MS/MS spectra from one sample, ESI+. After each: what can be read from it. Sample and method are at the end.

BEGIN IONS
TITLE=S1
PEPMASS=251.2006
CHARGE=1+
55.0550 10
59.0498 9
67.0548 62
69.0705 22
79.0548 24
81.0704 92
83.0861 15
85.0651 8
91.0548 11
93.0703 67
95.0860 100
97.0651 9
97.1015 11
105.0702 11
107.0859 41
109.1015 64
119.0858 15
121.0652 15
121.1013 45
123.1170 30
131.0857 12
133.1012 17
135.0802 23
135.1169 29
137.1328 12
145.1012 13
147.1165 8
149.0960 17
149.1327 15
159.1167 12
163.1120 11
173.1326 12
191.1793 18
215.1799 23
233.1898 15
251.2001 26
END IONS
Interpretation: Composition C16H27O2+; not identified further. Likely class: Fatty Acyls. Confidence 1.00. RT = 5.8 min.
Peaks: 55.0550: C4H7+ (loss of C12H20O2); 59.0498: C3H7O+ (loss of C13H20O); 67.0548: C5H7+ (loss of C11H20O2); 69.0705: C5H9+ (loss of C11H18O2); 79.0548: C6H7+ (loss of C10H20O2); 81.0704: C6H9+ (loss of C10H18O2); 83.0861: C6H11+ (loss of C10H16O2); 85.0651: C5H9O+ (loss of C11H18O); 91.0548: C7H7+ (loss of C9H20O2); 93.0703: C7H9+ (loss of C9H18O2); 95.0860: C7H11+ (loss of C9H16O2); 97.0651: C6H9O+ (loss of C10H18O); 97.1015: C7H13+ (loss of C9H14O2); 105.0702: C8H9+ (loss of C8H18O2); 107.0859: C8H11+ (loss of C8H16O2); 109.1015: C8H13+ (loss of C8H14O2); 119.0858: C9H11+ (loss of C7H16O2); 121.0652: C8H9O+ (loss of C8H18O); 121.1013: C9H13+ (loss of C7H14O2); 123.1170: C9H15+ (loss of C7H12O2); 131.0857: C10H11+ (loss of C6H16O2); 133.1012: C10H13+ (loss of C6H14O2); 135.0802: C9H11O+ (loss of C7H16O); 135.1169: C10H15+ (loss of C6H12O2); 137.1328: C10H17+ (loss of C6H10O2); 147.1165: C11H15+ (loss of C5H12O2); 149.0960: C10H13O+ (loss of C6H14O); 149.1327: C11H17+ (loss of C5H10O2); 163.1120: C11H15O+ (loss of C5H12O); 173.1326: C13H17+ (loss of C3H10O2); 191.1793: C14H23+ (loss of C2H4O2); 215.1799: C16H23+ (loss of 2 H2O); 233.1898: C16H25O+ (loss of H2O); 251.2001: precursor

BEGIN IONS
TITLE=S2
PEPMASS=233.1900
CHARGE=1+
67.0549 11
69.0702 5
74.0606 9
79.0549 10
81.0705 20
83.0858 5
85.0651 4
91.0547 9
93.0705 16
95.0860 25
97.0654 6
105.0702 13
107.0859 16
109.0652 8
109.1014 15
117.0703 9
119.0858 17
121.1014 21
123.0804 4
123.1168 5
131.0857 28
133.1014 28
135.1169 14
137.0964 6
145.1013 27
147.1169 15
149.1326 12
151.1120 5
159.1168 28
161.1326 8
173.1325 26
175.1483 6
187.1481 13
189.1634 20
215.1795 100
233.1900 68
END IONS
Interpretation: Composition C16H25O+; not identified further. Confidence 1.00. Possibly an in-source product of S1. RT = 5.9 min.
Peaks: 67.0549: C5H7+ (loss of C11H18O); 69.0702: C5H9+ (loss of C11H16O); 79.0549: C6H7+ (loss of C10H18O); 81.0705: C6H9+ (loss of C10H16O); 83.0858: C6H11+ (loss of C10H14O); 85.0651: C5H9O+ (loss of C11H16); 91.0547: C7H7+ (loss of C9H18O); 93.0705: C7H9+ (loss of C9H16O); 95.0860: C7H11+ (loss of C9H14O); 97.0654: C6H9O+ (loss of C10H16); 105.0702: C8H9+ (loss of C8H16O); 107.0859: C8H11+ (loss of C8H14O); 109.0652: C7H9O+ (loss of C9H16); 109.1014: C8H13+ (loss of C8H12O); 117.0703: C9H9+ (loss of C7H16O); 119.0858: C9H11+ (loss of C7H14O); 121.1014: C9H13+ (loss of C7H12O); 123.0804: C8H11O+ (loss of C8H14); 123.1168: C9H15+ (loss of C7H10O); 131.0857: C10H11+ (loss of C6H14O); 133.1014: C10H13+ (loss of C6H12O); 135.1169: C10H15+ (loss of C6H10O); 137.0964: C9H13O+ (loss of C7H12); 145.1013: C11H13+ (loss of C5H12O); 147.1169: C11H15+ (loss of C5H10O); 149.1326: C11H17+ (loss of C5H8O); 151.1120: C10H15O+ (loss of C6H10); 159.1168: C12H15+ (loss of C4H10O); 161.1326: C12H17+ (loss of C4H8O); 173.1325: C13H17+ (loss of C3H8O); 175.1483: C13H19+ (loss of C3H6O); 187.1481: C14H19+ (loss of C2H6O); 189.1634: C14H21+ (loss of C2H4O); 215.1795: C16H23+ (loss of H2O); 233.1900: precursor

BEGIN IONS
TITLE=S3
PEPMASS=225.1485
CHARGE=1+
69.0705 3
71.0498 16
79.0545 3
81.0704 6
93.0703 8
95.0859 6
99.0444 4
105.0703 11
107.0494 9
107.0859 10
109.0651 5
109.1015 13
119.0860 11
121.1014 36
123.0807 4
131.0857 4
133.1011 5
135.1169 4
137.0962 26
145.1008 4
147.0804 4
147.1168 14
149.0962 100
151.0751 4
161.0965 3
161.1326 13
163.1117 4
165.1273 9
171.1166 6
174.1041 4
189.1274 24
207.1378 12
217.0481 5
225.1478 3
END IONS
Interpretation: Likely formula C13H20O3 ([M+H]+, ion C13H21O3+). Confidence 0.90. RT = 5.9 min.
Peaks: 71.0498: C4H7O+ (loss of C9H14O2); 81.0704: C6H9+ (loss of C7H12O3); 93.0703: C7H9+ (loss of C6H12O3); 95.0859: C7H11+ (loss of C6H10O3); 105.0703: C8H9+ (loss of C5H12O3); 107.0494: C7H7O+ (loss of C6H14O2); 107.0859: C8H11+ (loss of C5H10O3); 109.0651: C7H9O+ (loss of C6H12O2); 109.1015: C8H13+ (loss of C5H8O3); 119.0860: C9H11+ (loss of C4H10O3); 121.1014: C9H13+ (loss of C4H8O3); 123.0807: C8H11O+ (loss of C5H10O2); 133.1011: C10H13+ (loss of C3H8O3); 137.0962: C9H13O+ (loss of C4H8O2); 145.1008: C11H13+ (loss of C2H8O3); 147.0804: C10H11O+ (loss of C3H10O2); 147.1168: C11H15+ (loss of C2H6O3); 149.0962: C10H13O+ (loss of C3H8O2); 161.1326: C12H17+ (loss of CH2O2 + H2O); 165.1273: C11H17O+ (loss of C2H4O2); 171.1166: C13H15+ (loss of 3 H2O); 189.1274: C13H17O+ (loss of 2 H2O); 207.1378: C13H19O2+ (loss of H2O); 225.1478: precursor

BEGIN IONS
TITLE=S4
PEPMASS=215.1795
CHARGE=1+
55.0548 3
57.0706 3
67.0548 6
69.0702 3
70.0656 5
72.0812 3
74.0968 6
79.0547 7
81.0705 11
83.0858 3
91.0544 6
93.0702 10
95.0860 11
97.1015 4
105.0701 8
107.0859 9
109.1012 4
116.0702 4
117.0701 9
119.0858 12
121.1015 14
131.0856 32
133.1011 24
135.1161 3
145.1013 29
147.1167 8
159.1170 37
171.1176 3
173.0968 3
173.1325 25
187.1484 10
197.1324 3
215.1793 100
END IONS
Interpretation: Formula only (level 4): ion C16H23+; adduct uncertain. Possibly an in-source product of S1. RT = 5.9 min.
Peaks: 55.0548: C4H7+ (loss of C12H16); 57.0706: C4H9+ (loss of C12H14); 67.0548: C5H7+ (loss of C11H16); 69.0702: C5H9+ (loss of C11H14); 79.0547: C6H7+ (loss of C10H16); 81.0705: C6H9+ (loss of C10H14); 83.0858: C6H11+ (loss of C10H12); 91.0544: C7H7+ (loss of C9H16); 93.0702: C7H9+ (loss of C9H14); 95.0860: C7H11+ (loss of C9H12); 97.1015: C7H13+ (loss of C9H10); 105.0701: C8H9+ (loss of C8H14); 107.0859: C8H11+ (loss of C8H12); 109.1012: C8H13+ (loss of C8H10); 117.0701: C9H9+ (loss of C7H14); 119.0858: C9H11+ (loss of C7H12); 121.1015: C9H13+ (loss of C7H10); 131.0856: C10H11+ (loss of C6H12); 133.1011: C10H13+ (loss of C6H10); 145.1013: C11H13+ (loss of C5H10); 147.1167: C11H15+ (loss of C5H8); 159.1170: C12H15+ (loss of C4H8); 171.1176: C13H15+ (loss of C3H8); 173.1325: C13H17+ (loss of C3H6); 187.1484: C14H19+ (loss of C2H4); 215.1793: precursor

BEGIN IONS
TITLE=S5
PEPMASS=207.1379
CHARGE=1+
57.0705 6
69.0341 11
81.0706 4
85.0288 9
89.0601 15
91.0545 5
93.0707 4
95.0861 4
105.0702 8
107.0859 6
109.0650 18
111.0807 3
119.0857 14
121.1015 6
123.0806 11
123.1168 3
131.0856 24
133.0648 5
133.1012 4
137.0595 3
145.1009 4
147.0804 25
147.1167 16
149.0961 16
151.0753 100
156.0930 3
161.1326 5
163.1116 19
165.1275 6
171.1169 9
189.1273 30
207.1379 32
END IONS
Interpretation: Composition C13H19O2+; not identified further. Confidence 1.00. RT = 5.9 min.
Peaks: 57.0705: C4H9+ (loss of C9H10O2); 69.0341: C4H5O+ (loss of C9H14O); 85.0288: C4H5O2+ (loss of C9H14); 91.0545: C7H7+ (loss of C6H12O2); 95.0861: C7H11+ (loss of C6H8O2); 105.0702: C8H9+ (loss of C5H10O2); 107.0859: C8H11+ (loss of C5H8O2); 109.0650: C7H9O+ (loss of C6H10O); 119.0857: C9H11+ (loss of C4H8O2); 121.1015: C9H13+ (loss of C4H6O2); 123.0806: C8H11O+ (loss of C5H8O); 131.0856: C10H11+ (loss of C3H8O2); 133.0648: C9H9O+ (loss of C4H10O); 147.0804: C10H11O+ (loss of C3H8O); 147.1167: C11H15+ (loss of C2H4O2); 149.0961: C10H13O+ (loss of C3H6O); 151.0753: C9H11O2+ (loss of C4H8); 161.1326: C12H17+ (loss of CH2O2); 163.1116: C11H15O+ (loss of C2H4O); 165.1275: C11H17O+ (loss of C2H2O); 171.1169: C13H15+ (loss of 2 H2O); 189.1273: C13H17O+ (loss of H2O); 207.1379: precursor

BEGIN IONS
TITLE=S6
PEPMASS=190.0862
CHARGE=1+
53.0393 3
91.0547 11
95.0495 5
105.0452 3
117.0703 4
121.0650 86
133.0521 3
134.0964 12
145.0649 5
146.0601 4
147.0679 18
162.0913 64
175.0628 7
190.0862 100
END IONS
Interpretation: Composition C11H12NO2+; not identified further. Confidence 1.00. RT = 6.0 min.
Peaks: 91.0547: C7H7+ (loss of C4H5NO2); 95.0495: C6H7O+ (loss of C5H5NO); 117.0703: C9H9+ (loss of C2H3NO2); 121.0650: C8H9O+ (loss of C3H3NO); 134.0964: C9H12N+ (loss of C2O2); 145.0649: C10H9O+ (loss of CH3NO); 146.0601: C9H8NO+ (loss of C2H4O); 147.0679: C9H9NO+•; 162.0913: C10H12NO+ (loss of CO); 190.0862: precursor

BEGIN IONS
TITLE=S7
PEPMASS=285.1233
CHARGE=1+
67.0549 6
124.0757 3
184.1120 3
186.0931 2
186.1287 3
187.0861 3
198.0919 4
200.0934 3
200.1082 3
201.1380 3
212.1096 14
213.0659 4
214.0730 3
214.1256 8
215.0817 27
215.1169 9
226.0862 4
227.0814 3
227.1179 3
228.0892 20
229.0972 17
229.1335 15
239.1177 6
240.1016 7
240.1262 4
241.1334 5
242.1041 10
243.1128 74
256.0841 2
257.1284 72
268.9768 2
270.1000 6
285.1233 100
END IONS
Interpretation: Composition C16H17N2O3+; not identified further. Confidence 0.99. RT = 6.0 min.
Peaks: 67.0549: C5H7+; 124.0757: C7H10NO+ (loss of C9H7NO2); 198.0919: C13H12NO+ (loss of C3H5NO2); 200.1082: C13H14NO+ (loss of C3H3NO2); 213.0659: C12H9N2O2+ (loss of C4H8O); 215.0817: C12H11N2O2+ (loss of C4H6O); 226.0862: C14H12NO2+ (loss of C2H5NO); 227.0814: C13H11N2O2+ (loss of C3H6O); 227.1179: C14H15N2O+ (loss of C2H2O2); 228.0892: C13H12N2O2+•; 229.0972: C13H13N2O2+ (loss of C3H4O); 229.1335: C14H17N2O+ (loss of C2O2); 239.1177: C15H15N2O+ (loss of CH2O2); 241.1334: C15H17N2O+ (loss of CO2); 243.1128: C14H15N2O2+ (loss of C2H2O); 257.1284: C15H17N2O2+ (loss of CO); 285.1233: precursor
Chance of each structure for C16H16N2O3 [M+H]+: CCCc1cc(=O)[nH]c2c1C(=O)C1=C(NC=CC1C)C2=O (0.06); CCC1=C(C)C(=O)n2c1cc1c(C)c(C=O)c(C)n1c2=O (0.04); other (0.90)

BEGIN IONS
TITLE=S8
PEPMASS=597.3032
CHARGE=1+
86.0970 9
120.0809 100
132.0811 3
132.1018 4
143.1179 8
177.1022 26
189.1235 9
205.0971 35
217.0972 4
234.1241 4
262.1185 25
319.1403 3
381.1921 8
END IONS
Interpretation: Likely formula C30H40N6O7 ([M+H]+, ion C30H41N6O7+). Likely class: Polypeptides. Confidence 0.97. RT = 6.0 min.
Peaks: 86.0970: C5H12N+; 120.0809: C8H10N+; 132.1018: C6H14NO2+; 143.1179: C7H15N2O+; 177.1022: C10H13N2O+; 189.1235: C8H17N2O3+; 205.0971: C11H13N2O2+; 217.0972: C12H13N2O2+; 234.1241: C12H16N3O2+; 262.1185: C13H16N3O3+
Chance of each structure for C30H40N6O7 [M+H]+: CC(C)CC(NC(=O)CNC(=O)C(Cc1ccccc1)NC(=O)CNC(=O)CNC(=O)C(N)Cc1ccccc1)C(=O)O (in silico) (0.14); other (0.86)

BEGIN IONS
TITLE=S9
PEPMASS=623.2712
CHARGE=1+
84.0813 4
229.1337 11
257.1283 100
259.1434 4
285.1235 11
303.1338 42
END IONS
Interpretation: Unassigned. RT = 6.0 min

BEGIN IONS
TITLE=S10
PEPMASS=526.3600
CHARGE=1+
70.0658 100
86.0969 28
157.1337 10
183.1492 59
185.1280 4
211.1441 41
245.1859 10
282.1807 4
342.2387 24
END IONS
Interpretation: Likely formula C26H47N5O6 ([M+H]+, ion C26H48N5O6+). Confidence 0.97. RT = 6.0 min.
Peaks: 70.0658: C4H8N+; 86.0969: C5H12N+; 157.1337: C8H17N2O+; 183.1492: C10H19N2O+; 211.1441: C11H19N2O2+; 245.1859: C12H25N2O3+; 342.2387: C17H32N3O4+ (loss of C9H16N2O2)

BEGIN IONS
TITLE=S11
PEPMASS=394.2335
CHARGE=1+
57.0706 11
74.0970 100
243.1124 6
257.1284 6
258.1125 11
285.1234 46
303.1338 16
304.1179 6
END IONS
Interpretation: Unassigned. RT = 6.0 min

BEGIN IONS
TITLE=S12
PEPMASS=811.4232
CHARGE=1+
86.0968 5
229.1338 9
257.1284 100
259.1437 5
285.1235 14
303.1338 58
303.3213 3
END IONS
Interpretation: Not annotated. RT = 6.0 min

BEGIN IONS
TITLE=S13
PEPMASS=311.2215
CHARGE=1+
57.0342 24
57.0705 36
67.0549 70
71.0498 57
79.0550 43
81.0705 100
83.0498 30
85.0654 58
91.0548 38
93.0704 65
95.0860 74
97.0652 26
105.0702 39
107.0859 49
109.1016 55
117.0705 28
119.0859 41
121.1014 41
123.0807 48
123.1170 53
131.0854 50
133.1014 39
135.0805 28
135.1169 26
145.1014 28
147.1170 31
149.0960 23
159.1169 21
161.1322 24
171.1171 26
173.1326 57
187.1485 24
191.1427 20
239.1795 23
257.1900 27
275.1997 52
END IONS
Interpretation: Composition C18H31O4+; not identified further. Confidence 1.00. RT = 6.0 min.
Peaks: 57.0342: C3H5O+; 57.0705: C4H9+; 67.0549: C5H7+; 71.0498: C4H7O+; 79.0550: C6H7+; 81.0705: C6H9+; 83.0498: C5H7O+; 85.0654: C5H9O+; 91.0548: C7H7+; 93.0704: C7H9+; 95.0860: C7H11+; 97.0652: C6H9O+; 105.0702: C8H9+; 107.0859: C8H11+; 109.1016: C8H13+; 117.0705: C9H9+ (loss of C9H22O4); 119.0859: C9H11+ (loss of C9H20O4); 121.1014: C9H13+ (loss of C9H18O4); 123.0807: C8H11O+ (loss of C10H20O3); 123.1170: C9H15+ (loss of C9H16O4); 131.0854: C10H11+ (loss of C8H20O4); 133.1014: C10H13+ (loss of C8H18O4); 135.0805: C9H11O+ (loss of C9H20O3); 135.1169: C10H15+ (loss of C8H16O4); 145.1014: C11H13+ (loss of C7H18O4); 147.1170: C11H15+ (loss of C7H16O4); 149.0960: C10H13O+ (loss of C8H18O3); 159.1169: C12H15+ (loss of C6H16O4); 161.1322: C12H17+ (loss of C6H14O4); 171.1171: C13H15+ (loss of C5H16O4); 191.1427: C13H19O+ (loss of C5H12O3); 239.1795: C18H23+ (loss of H8O4); 257.1900: C18H25O+ (loss of 3 H2O)

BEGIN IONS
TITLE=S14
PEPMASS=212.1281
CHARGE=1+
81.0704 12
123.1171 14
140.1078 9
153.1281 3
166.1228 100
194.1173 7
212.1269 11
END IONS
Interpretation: Composition C11H18NO3+; not identified further. Confidence 1.00. RT = 6.0 min.
Peaks: 81.0704: C6H9+ (loss of C5H9NO3); 123.1171: C9H15+ (loss of C2H3NO3); 140.1078: C8H14NO+ (loss of C3H4O2); 166.1228: C10H16NO+ (loss of CH2O2); 194.1173: C11H16NO2+ (loss of H2O); 212.1269: precursor

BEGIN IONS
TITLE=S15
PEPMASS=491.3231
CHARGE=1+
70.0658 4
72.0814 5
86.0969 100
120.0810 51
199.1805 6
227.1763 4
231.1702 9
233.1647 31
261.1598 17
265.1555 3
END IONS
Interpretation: Composition C26H43N4O5+; not identified further. Likely class: Polypeptides. Confidence 0.99. RT = 6.1 min.
Peaks: 70.0658: C4H8N+; 72.0814: C4H10N+; 86.0969: C5H12N+; 120.0810: C8H10N+; 199.1805: C11H23N2O+; 231.1702: C11H23N2O3+; 233.1647: C14H21N2O+; 261.1598: C15H21N2O2+

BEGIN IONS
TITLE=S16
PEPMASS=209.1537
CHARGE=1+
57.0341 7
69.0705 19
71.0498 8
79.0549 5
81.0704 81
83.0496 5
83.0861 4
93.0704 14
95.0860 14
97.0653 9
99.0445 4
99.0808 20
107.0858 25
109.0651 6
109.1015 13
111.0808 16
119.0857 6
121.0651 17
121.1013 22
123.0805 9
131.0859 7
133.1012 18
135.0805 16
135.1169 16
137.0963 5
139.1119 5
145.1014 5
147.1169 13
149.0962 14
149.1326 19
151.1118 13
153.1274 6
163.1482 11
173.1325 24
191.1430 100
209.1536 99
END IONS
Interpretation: Composition C13H21O2+; not identified further. Confidence 1.00. RT = 6.1 min.
Peaks: 57.0341: C3H5O+ (loss of C10H16O); 69.0705: C5H9+ (loss of C8H12O2); 71.0498: C4H7O+ (loss of C9H14O); 79.0549: C6H7+ (loss of C7H14O2); 81.0704: C6H9+ (loss of C7H12O2); 83.0496: C5H7O+ (loss of C8H14O); 83.0861: C6H11+ (loss of C7H10O2); 93.0704: C7H9+ (loss of C6H12O2); 95.0860: C7H11+ (loss of C6H10O2); 97.0653: C6H9O+ (loss of C7H12O); 99.0445: C5H7O2+ (loss of C8H14); 99.0808: C6H11O+ (loss of C7H10O); 107.0858: C8H11+ (loss of C5H10O2); 109.0651: C7H9O+ (loss of C6H12O); 109.1015: C8H13+ (loss of C5H8O2); 111.0808: C7H11O+ (loss of C6H10O); 119.0857: C9H11+ (loss of C4H10O2); 121.0651: C8H9O+ (loss of C5H12O); 121.1013: C9H13+ (loss of C4H8O2); 123.0805: C8H11O+ (loss of C5H10O); 131.0859: C10H11+ (loss of C3H10O2); 133.1012: C10H13+ (loss of C3H8O2); 135.0805: C9H11O+ (loss of C4H10O); 135.1169: C10H15+ (loss of C3H6O2); 137.0963: C9H13O+ (loss of C4H8O); 139.1119: C9H15O+ (loss of C4H6O); 145.1014: C11H13+ (loss of C2H8O2); 147.1169: C11H15+ (loss of C2H6O2); 149.0962: C10H13O+ (loss of C3H8O); 149.1326: C11H17+ (loss of C2H4O2); 151.1118: C10H15O+ (loss of C3H6O); 153.1274: C10H17O+ (loss of C3H4O); 163.1482: C12H19+ (loss of CH2O2); 173.1325: C13H17+ (loss of 2 H2O); 191.1430: C13H19O+ (loss of H2O); 209.1536: precursor

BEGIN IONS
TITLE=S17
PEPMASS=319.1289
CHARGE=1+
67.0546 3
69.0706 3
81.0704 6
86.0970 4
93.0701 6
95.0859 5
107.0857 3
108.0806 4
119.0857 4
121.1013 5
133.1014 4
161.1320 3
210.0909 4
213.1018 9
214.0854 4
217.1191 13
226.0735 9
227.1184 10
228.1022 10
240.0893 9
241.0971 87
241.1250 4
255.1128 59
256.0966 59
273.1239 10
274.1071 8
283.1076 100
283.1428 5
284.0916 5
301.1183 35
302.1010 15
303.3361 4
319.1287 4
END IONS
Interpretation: Likely formula C16H18N2O5 ([M+H]+, ion C16H19N2O5+). Confidence 0.92. RT = 6.1 min.
Peaks: 81.0704: C6H9+; 93.0701: C7H9+; 95.0859: C7H11+; 119.0857: C9H11+; 121.1013: C9H13+ (loss of C7H6N2O5); 133.1014: C10H13+ (loss of C6H6N2O5); 227.1184: C14H15N2O+ (loss of C2H4O4); 228.1022: C14H14NO2+ (loss of C2H5NO3); 241.0971: C14H13N2O2+ (loss of C2H6O3); 255.1128: C15H15N2O2+ (loss of CH2O2 + H2O); 256.0966: C15H14NO3+ (loss of CH5NO2); 273.1239: C15H17N2O3+ (loss of CH2O2); 274.1071: C15H16NO4+ (loss of CH3NO); 283.1076: C16H15N2O3+ (loss of 2 H2O); 284.0916: C16H14NO4+ (loss of H2O + NH3); 301.1183: C16H17N2O4+ (loss of H2O); 319.1287: precursor

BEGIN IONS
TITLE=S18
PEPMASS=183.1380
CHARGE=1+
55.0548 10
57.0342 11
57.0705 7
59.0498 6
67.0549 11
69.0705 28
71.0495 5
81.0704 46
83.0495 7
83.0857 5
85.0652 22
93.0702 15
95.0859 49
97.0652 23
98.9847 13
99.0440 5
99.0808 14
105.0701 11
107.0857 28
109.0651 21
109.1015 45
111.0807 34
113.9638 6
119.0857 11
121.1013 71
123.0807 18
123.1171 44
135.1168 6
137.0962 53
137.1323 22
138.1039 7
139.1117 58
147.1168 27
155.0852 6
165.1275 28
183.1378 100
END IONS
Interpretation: Composition C11H19O2+; not identified further. Confidence 0.97. RT = 6.1 min.
Peaks: 55.0548: C4H7+ (loss of C7H12O2); 57.0342: C3H5O+ (loss of C8H14O); 57.0705: C4H9+ (loss of C7H10O2); 59.0498: C3H7O+ (loss of C8H12O); 67.0549: C5H7+ (loss of C6H12O2); 69.0705: C5H9+ (loss of C6H10O2); 71.0495: C4H7O+ (loss of C7H12O); 81.0704: C6H9+ (loss of C5H10O2); 83.0495: C5H7O+ (loss of C6H12O); 83.0857: C6H11+ (loss of C5H8O2); 85.0652: C5H9O+ (loss of C6H10O); 93.0702: C7H9+ (loss of C4H10O2); 95.0859: C7H11+ (loss of C4H8O2); 97.0652: C6H9O+ (loss of C5H10O); 99.0440: C5H7O2+ (loss of C6H12); 99.0808: C6H11O+ (loss of C5H8O); 105.0701: C8H9+ (loss of C3H10O2); 107.0857: C8H11+ (loss of C3H8O2); 109.0651: C7H9O+ (loss of C4H10O); 109.1015: C8H13+ (loss of C3H6O2); 111.0807: C7H11O+ (loss of C4H8O); 119.0857: C9H11+ (loss of C2H8O2); 121.1013: C9H13+ (loss of C2H6O2); 123.0807: C8H11O+ (loss of C3H8O); 123.1171: C9H15+ (loss of C2H4O2); 135.1168: C10H15+ (loss of CH4O2); 137.0962: C9H13O+ (loss of C2H6O); 137.1323: C10H17+ (loss of CH2O2); 139.1117: C9H15O+ (loss of C2H4O); 147.1168: C11H15+ (loss of 2 H2O); 165.1275: C11H17O+ (loss of H2O); 183.1378: precursor

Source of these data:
Organism or sample type: Chlorogloeopsis fritschii PCC 6912
Instrument: Q Exactive HF
Material: culture supernatant
Extract: solid phase extraction
Setting: shaking flask culture
Project: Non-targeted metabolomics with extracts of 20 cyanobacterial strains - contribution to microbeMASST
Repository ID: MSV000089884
